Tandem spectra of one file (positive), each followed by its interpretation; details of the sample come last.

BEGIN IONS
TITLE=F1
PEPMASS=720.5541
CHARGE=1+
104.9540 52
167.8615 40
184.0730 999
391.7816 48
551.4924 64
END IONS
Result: phosphatidylcholine; PC 31:0; C39H78NO8P; [M+H]+. Observed at 658 s. CE 30.
Peak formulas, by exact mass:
- 184.0730 C5H15NO4P+

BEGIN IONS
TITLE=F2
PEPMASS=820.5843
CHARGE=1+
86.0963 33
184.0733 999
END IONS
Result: Ion C47H83NO8P+, likely [M+H]+ of C47H82NO8P; structure open. Observed at 658 s. CE 30.
Peak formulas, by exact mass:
- 184.0733 C5H15NO4P+

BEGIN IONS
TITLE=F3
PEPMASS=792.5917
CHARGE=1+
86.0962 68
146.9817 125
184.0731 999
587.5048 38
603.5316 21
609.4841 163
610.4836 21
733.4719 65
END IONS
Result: [M+H]+ of PC O-38:6, C46H82NO7P. Observed at 657 s. CE 30.
Peak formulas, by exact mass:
- 86.0962 C5H12N+
- 184.0731 C5H15NO4P+
- 609.4841 C33H70O7P+

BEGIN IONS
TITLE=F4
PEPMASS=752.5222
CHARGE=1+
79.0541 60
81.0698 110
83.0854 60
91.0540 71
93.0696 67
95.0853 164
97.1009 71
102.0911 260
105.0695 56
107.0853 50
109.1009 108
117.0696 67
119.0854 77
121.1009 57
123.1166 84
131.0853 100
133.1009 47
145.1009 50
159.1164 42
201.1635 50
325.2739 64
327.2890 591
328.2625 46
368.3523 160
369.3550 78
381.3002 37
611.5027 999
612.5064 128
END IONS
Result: PE 37:5, C42H74NO8P, [M+H]+; phosphatidylethanolamine by its class-specific fragments. Observed at 661 s. CE 30.
Peak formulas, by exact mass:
- 79.0541 C6H7+
- 81.0698 C6H9+
- 83.0854 C6H11+
- 91.0540 C7H7+
- 93.0696 C7H9+
- 95.0853 C7H11+
- 97.1009 C7H13+
- 102.0911 C5H12NO+
- 105.0695 C8H9+
- 107.0853 C8H11+
- 109.1009 C8H13+
- 117.0696 C9H9+
- 119.0854 C9H11+
- 121.1009 C9H13+
- 123.1166 C9H15+
- 131.0853 C10H11+
- 133.1009 C10H13+
- 145.1009 C11H13+
- 159.1164 C12H15+
- 201.1635 C15H21+
- 325.2739 C20H37O3+
- 327.2890 C20H39O3+
- 328.2625 C22H34NO+
- 368.3523 C23H46NO2+
- 611.5027 C40H67O4+

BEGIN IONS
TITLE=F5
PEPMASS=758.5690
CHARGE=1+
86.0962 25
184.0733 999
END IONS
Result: [M+H]+ of PC 34:2, C42H80NO8P. Observed at 657 s. CE 30.
Peak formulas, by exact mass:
- 184.0733 C5H15NO4P+

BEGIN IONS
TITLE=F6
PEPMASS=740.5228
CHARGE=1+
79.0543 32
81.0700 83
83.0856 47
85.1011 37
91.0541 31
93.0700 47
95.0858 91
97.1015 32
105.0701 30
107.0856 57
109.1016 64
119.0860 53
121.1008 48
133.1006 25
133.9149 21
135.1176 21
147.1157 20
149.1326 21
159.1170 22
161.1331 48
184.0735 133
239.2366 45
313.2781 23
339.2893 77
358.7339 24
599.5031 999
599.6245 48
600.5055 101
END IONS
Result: Composition C41H75NO8P+; not identified further. Class: Glycerophospholipids. Observed at 657 s. CE 30.
Peak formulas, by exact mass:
- 81.0700 C6H9+
- 83.0856 C6H11+
- 93.0700 C7H9+
- 95.0858 C7H11+
- 107.0856 C8H11+
- 109.1016 C8H13+
- 119.0860 C9H11+
- 121.1008 C9H13+
- 161.1331 C12H17+
- 184.0735 C5H15NO4P+
- 239.2366 C16H31O+
- 339.2893 C21H39O3+
- 599.5031 C39H67O4+

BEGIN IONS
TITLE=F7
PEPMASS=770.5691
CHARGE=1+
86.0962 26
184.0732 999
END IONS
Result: Ion C43H81NO8P+, likely [M+H]+ of C43H80NO8P; structure open. Observed at 660 s. CE 30.
Peak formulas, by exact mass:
- 184.0732 C5H15NO4P+

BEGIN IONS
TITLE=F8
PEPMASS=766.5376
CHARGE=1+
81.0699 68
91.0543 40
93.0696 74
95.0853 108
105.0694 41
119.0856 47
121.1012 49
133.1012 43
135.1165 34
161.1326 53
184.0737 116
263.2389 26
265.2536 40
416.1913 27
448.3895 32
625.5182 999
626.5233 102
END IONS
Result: Composition C43H77NO8P+; not identified further. Observed at 660 s. CE 30.
Peak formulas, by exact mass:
- 81.0699 C6H9+
- 93.0696 C7H9+
- 95.0853 C7H11+
- 105.0694 C8H9+
- 119.0856 C9H11+
- 121.1012 C9H13+
- 133.1012 C10H13+
- 161.1326 C12H17+
- 184.0737 C5H15NO4P+
- 625.5182 C41H69O4+

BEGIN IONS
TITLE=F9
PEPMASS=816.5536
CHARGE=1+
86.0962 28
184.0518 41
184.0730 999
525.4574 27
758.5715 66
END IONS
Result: Composition C45H80NNaO8P+; not identified further. This ion alone may not settle the call. Observed at 655 s. CE 30.

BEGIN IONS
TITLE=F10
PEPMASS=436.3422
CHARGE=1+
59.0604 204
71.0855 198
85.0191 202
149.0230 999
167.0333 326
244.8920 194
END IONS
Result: Ion C26H46NO4+, likely [M+NH4]+ of C26H42O4; structure open. Class: Benzene and substituted derivatives. Observed at 657 s. CE 30.
Ranked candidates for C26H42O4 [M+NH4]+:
- Dinonyl phthalate, CCCCCCCCCOC(=O)c1ccccc1C(=O)OCCCCCCCCC, p=0.11
- Octyl decyl phthalate, CCCCCCCCCCOC(=O)c1ccccc1C(=O)OCCCCCCCC, p=0.05
- 1-O-heptyl 2-O-undecyl benzene-1,2-dicarboxylate, CCCCCCCCCCCOC(=O)c1ccccc1C(=O)OCCCCCCC, p=0.04
- bis(2-ethylheptyl) benzene-1,2-dicarboxylate, CCCCCC(CC)COC(=O)c1ccccc1C(=O)OCC(CC)CCCCC, p=0.03
- other, p=0.77
Peak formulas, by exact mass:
- 71.0855 C5H11+
- 149.0230 C8H5O3+
- 167.0333 C8H7O4+

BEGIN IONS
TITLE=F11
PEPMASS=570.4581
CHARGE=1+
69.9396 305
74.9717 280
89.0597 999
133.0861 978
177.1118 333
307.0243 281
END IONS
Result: Ion C29H64NO9+, likely [M+NH4]+ of C29H60O9; structure open. Observed at 655 s. CE 30.
Ranked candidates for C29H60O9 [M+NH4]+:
- CCCCCCCCCCCC(C)OCCOCCOCCOCCOCCOCCOCCOCCO, p=0.26
- CCCCCCCCCCCCCOCCOCCOCCOCCOCCOCCOCCOCCO, p=0.14
- CCCCCCCCCCC(CC)OCCOCCOCCOCCOCCOCCOCCOCCO (in silico), p=0.04
- CCCCCCC(CCCCCC)OCCOCCOCCOCCOCCOCCOCCOCCO (in silico), p=0.03
- other, p=0.53
Peak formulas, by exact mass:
- 89.0597 C4H9O2+
- 133.0861 C6H13O3+
- 177.1118 C8H17O4+

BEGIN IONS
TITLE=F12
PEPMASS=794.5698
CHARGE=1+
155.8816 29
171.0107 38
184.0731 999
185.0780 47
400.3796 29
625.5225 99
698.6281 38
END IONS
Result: Composition C45H81NO8P+; not identified further. Class: Glycerophospholipids. Observed at 660 s. CE 30.
Peak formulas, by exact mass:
- 184.0731 C5H15NO4P+

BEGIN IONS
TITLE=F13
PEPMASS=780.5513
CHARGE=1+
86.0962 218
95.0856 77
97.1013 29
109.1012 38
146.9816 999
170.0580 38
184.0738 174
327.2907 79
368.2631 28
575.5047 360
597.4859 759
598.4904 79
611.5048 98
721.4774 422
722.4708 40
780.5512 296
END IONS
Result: Ion C42H80NNaO8P+, likely [M+Na]+ of C42H80NO8P; structure open. Observed at 657 s. CE 30.
Peak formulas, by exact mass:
- 86.0962 C5H12N+
- 95.0856 C7H11+
- 146.9816 C2H5NaO4P+
- 575.5047 C40H65NO+•
- 721.4774 C39H71NaO8P+ (loss of C3H9N)
- 780.5512 precursor

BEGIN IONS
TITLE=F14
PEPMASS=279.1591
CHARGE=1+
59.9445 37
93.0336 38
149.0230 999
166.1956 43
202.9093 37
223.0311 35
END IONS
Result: Composition C16H23O4+; not identified further. Observed at 657 s. CE 30.
Ranked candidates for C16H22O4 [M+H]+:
- Diisobutyl phthalate, CC(C)COC(=O)c1ccccc1C(=O)OCC(C)C, p=0.29
- Dibutyl phthalate, CCCCOC(=O)c1ccccc1C(=O)OCCCC, p=0.07
- Butyl isobutyl phthalate, CCCCOC(=O)c1ccccc1C(=O)OCC(C)C, p=0.04
- 2-Methyl butyl propyl phthalate, CCCOC(=O)c1ccccc1C(=O)OCC(C)CC, p=0.03
- other, p=0.57
Peak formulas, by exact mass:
- 149.0230 C8H5O3+

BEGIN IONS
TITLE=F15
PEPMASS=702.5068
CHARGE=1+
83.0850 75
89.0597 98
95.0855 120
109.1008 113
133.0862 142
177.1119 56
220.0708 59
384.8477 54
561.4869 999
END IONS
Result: phosphatidylethanolamine; PE 33:2; C38H72NO8P; [M+H]+. Observed at 657 s. CE 30.
Peak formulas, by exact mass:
- 83.0850 C6H11+
- 95.0855 C7H11+
- 109.1008 C8H13+
- 561.4869 C36H65O4+

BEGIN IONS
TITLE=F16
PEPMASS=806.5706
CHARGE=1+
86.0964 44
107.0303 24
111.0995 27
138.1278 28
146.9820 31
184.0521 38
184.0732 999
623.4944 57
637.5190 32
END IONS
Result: Ion C46H81NO8P+, likely [M+H]+ of C46H80NO8P; structure open. Observed at 654 s. CE 30.
Peak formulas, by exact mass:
- 86.0964 C5H12N+
- 184.0732 C5H15NO4P+

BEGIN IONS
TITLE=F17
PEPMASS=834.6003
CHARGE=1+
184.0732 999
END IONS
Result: [M+H]+ of PC 40:6, C48H84NO8P. Observed at 658 s. CE 30.
Peak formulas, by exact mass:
- 184.0732 C5H15NO4P+

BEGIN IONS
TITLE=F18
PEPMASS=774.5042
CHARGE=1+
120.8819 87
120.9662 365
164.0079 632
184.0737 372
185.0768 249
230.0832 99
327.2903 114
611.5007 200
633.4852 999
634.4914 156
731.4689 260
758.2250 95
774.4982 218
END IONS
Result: Composition C42H74NNaO8P+; not identified further. Class: Glycerophospholipids. Observed at 658 s. CE 30.
Peak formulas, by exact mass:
- 164.0079 C2H8NNaO4P+
- 774.4982 precursor

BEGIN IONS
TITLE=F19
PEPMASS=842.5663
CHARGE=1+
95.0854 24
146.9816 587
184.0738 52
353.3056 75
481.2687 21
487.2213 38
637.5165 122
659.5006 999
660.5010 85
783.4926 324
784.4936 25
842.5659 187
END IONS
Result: Ion C47H82NNaO8P+, likely [M+Na]+ of C47H82NO8P; structure open. Observed at 657 s. CE 30.
Peak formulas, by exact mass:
- 146.9816 C2H5NaO4P+
- 783.4926 C44H73NaO8P+ (loss of C3H9N)
- 842.5659 precursor

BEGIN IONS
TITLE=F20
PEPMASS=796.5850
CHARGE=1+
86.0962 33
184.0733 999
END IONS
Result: Best ion formula, uncertain: C45H83NO8P+. Observed at 660 s. CE 30.
Peak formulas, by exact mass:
- 184.0733 C5H15NO4P+

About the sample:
Acquired on: Thermo Orbitrap ID-X Tribrid
Study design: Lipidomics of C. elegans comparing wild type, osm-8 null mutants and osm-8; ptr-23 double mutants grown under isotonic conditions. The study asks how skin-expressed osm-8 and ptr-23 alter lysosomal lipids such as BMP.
Method: positive mode lipidomics, C18
Run type: pooled QC
Sample: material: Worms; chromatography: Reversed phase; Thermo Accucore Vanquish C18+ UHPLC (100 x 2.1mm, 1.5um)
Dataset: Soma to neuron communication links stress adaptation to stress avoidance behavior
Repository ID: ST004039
